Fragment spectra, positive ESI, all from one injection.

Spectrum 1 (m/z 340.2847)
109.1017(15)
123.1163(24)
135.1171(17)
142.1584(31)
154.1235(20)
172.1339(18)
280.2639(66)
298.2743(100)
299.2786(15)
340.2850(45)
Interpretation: Likely formula C20H37NO3 ([M+H]+, ion C20H38NO3+). Likely class: Fatty Acyls. Elutes at 7.9 min.
Peak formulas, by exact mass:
  109.1017 = C8H13+
  142.1584 = C9H20N+
  172.1339 = C9H18NO2+
  280.2639 = C18H34NO+ (loss of C2H4O2)
  298.2743 = C18H36NO2+ (loss of C2H2O)
  340.2850 = C20H38NO3+ (precursor)

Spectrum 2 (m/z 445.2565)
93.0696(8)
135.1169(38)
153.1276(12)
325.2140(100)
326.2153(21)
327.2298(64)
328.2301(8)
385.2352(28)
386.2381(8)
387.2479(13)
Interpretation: Likely formula C24H38O6 ([M+Na]+, ion C24H38NaO6+). Elutes at 7.8 min.
Peak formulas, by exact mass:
  93.0696 = C7H9+
  385.2352 = C22H34NaO4+ (loss of C2H4O2)
  387.2479 = C22H36NaO4+ (loss of C2H2O2)

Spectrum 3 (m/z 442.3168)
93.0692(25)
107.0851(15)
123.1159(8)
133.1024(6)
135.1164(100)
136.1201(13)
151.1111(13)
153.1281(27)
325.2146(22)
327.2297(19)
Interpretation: Likely formula C24H40O6 ([M+NH4]+, ion C24H44NO6+). Likely class: Prenol lipids. Elutes at 7.6 min.
Peak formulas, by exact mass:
  93.0692 = C7H9+
  107.0851 = C8H11+
  325.2146 = C22H29O2+
  327.2297 = C22H31O2+

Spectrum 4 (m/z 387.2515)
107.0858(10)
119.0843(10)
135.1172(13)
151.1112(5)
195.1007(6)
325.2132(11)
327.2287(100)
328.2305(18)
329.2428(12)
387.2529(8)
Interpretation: Likely formula C22H36O4 ([M+Na]+, ion C22H36NaO4+). Likely class: Prenol lipids. Elutes at 7.7 min.
Peak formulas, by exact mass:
  107.0858 = C8H11+
  195.1007 = C11H15O3+
  325.2132 = C20H30NaO2+ (loss of C2H6O2)
  327.2287 = C20H32NaO2+ (loss of C2H4O2)
  329.2428 = C20H34NaO2+ (loss of C2H2O2)
  387.2529 = C22H36NaO4+ (precursor)

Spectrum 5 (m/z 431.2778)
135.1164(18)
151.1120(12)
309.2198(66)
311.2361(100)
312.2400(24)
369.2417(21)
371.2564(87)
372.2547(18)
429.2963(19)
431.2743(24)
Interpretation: Likely formula C24H40O5 ([M+Na]+, ion C24H40NaO5+). Elutes at 8.1 min.
Peak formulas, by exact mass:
  311.2361 = C22H31O+
  431.2743 = C24H40NaO5+ (precursor)

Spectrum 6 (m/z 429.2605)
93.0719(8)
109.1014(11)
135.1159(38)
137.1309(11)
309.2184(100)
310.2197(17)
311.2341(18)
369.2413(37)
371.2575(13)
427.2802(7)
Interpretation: Likely formula C24H38O5 ([M+Na]+, ion C24H38NaO5+). Likely class: Prenol lipids. Elutes at 8.3 min.
Peak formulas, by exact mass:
  109.1014 = C8H13+
  309.2184 = C20H30NaO+
  311.2341 = C20H32NaO+
  371.2575 = C24H35O3+ (loss of H3NaO2)

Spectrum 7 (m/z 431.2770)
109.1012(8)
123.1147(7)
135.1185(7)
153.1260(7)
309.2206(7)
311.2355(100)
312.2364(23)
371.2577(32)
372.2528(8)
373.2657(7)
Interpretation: Likely formula C24H40O5 ([M+Na]+, ion C24H40NaO5+). Elutes at 8.6 min.
Peak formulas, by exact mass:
  109.1012 = C8H13+
  309.2206 = C22H29O+
  371.2577 = C24H35O3+ (loss of H5NaO2)

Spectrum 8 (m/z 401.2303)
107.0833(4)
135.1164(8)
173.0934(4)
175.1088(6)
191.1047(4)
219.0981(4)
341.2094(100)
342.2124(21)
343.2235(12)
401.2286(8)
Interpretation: Likely formula C22H34O5 ([M+Na]+, ion C22H34NaO5+). Elutes at 8.1 min.
Peak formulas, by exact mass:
  175.1088 = C10H16NaO+
  219.0981 = C11H16NaO3+
  341.2094 = C20H30NaO3+ (loss of C2H4O2)
  343.2235 = C20H32NaO3+ (loss of C2H2O2)
  401.2286 = C22H34NaO5+ (precursor)

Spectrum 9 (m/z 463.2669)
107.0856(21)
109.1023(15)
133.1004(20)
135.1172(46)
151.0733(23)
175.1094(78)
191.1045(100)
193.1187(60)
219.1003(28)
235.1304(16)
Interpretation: Composition C24H40NaO7+; not identified further. This ion alone may not settle the call. Elutes at 7.7 min.
Peak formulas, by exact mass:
  107.0856 = C8H11+
  151.0733 = C7H12NaO2+
  175.1094 = C10H16NaO+
  191.1045 = C10H16NaO2+
  193.1187 = C10H18NaO2+
  219.1003 = C13H15O3+
  235.1304 = C12H20NaO3+

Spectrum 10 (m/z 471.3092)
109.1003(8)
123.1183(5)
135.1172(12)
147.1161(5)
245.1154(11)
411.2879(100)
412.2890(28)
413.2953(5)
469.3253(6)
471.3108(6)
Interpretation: Likely formula C27H44O5 ([M+Na]+, ion C27H44NaO5+). Elutes at 8.7 min.
Chance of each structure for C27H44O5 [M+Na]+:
  COC(=O)CCC(C)C1CCC2C3CCC4CC(OC(C)=O)CCC4(C)C3CC(O)C12C 0.14
  not listed 0.86
Peak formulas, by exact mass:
  109.1003 = C8H13+
  147.1161 = C11H15+
  471.3108 = C27H44NaO5+ (precursor)

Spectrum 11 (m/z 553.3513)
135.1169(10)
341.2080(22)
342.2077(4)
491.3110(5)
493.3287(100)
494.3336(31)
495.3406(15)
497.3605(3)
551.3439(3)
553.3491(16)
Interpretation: Likely formula C32H50O6 ([M+Na]+, ion C32H50NaO6+). Elutes at 8.8 min.
Peak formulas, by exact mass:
  341.2080 = C20H30NaO3+
  491.3110 = C30H44NaO4+ (loss of C2H6O2)
  493.3287 = C30H46NaO4+ (loss of C2H4O2)
  553.3491 = C32H50NaO6+ (precursor)

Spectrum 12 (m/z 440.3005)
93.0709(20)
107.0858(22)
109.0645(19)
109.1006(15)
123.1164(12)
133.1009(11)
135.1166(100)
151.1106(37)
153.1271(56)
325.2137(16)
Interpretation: Likely formula C24H38O6 ([M+NH4]+, ion C24H42NO6+). Elutes at 7.8 min.
Peak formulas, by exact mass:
  107.0858 = C8H11+
  109.0645 = C7H9O+
  109.1006 = C8H13+
  325.2137 = C22H29O2+

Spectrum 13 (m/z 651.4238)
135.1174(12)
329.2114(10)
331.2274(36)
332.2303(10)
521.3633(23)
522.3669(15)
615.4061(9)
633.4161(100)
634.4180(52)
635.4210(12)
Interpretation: Not annotated. Elutes at 8.3 min.

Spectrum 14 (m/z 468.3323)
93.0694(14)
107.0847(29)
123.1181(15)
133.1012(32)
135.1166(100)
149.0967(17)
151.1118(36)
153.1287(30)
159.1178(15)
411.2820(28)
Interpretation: Composition C26H46NO6+; not identified further. Elutes at 7.8 min.
Peak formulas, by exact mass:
  93.0694 = C7H9+
  107.0847 = C8H11+

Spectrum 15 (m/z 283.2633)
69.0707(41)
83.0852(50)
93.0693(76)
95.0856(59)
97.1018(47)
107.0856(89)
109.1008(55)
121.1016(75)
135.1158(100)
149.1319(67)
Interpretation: Likely formula C18H34O2 ([M+H]+, ion C18H35O2+). Likely class: Fatty Acyls. Elutes at 7.7 min.
Peak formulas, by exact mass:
  69.0707 = C5H9+
  83.0852 = C6H11+
  93.0693 = C7H9+
  95.0856 = C7H11+
  97.1018 = C7H13+
  107.0856 = C8H11+
  109.1008 = C8H13+
  149.1319 = C11H17+

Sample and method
Source given for the study: food metagenome
Instrument: maXis
Material: food and beverage
Extract: ethanol
Method: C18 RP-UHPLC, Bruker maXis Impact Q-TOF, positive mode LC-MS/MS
Project: Global Foodomics dataset 3500
Repository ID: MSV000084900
